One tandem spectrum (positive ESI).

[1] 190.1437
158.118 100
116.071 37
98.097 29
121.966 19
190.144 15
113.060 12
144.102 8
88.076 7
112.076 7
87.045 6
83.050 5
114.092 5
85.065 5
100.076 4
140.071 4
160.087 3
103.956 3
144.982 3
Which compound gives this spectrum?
Likely formula C9H19NO3 ([M+H]+, ion C9H20NO3+). (p = 0.86). RT 0.9 min.
Peaks:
- 83.050 = C5H7O+
- 85.065 = C5H9O+
- 87.045 = C4H7O2+
- 88.076 = C4H10NO+
- 98.097 = C6H12N+ loss of C3H8O3
- 100.076 = C5H10NO+ loss of C4H10O2
- 112.076 = C6H10NO+ loss of C3H10O2
- 113.060 = C6H9O2+ loss of C3H11NO
- 114.092 = C6H12NO+ loss of C3H8O2
- 116.071 = C5H10NO2+ loss of C4H10O
- 144.102 = C7H14NO2+ loss of C2H6O
- 158.118 = C8H16NO2+ loss of CH4O
- 190.144 = C9H20NO3+ (precursor)

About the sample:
Source given for the study: environmental samples
Mass spectrometer: Q Exactive
Study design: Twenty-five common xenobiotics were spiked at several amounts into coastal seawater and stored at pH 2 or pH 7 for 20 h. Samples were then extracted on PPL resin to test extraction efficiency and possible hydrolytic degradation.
Preparation in this study: Seawater spiked with xenobiotics, stored at pH 2 or pH 7 for 20 h, solid phase extraction on PPL resin, LC-MS on Q Exactive.
Sample metadata: storage ph: 7; material: seawater extracted on PPL resin; time: 20 h; dose: 100 ng; setting: coastal seawater pier; treatment: xenobiotic mix spike
Study: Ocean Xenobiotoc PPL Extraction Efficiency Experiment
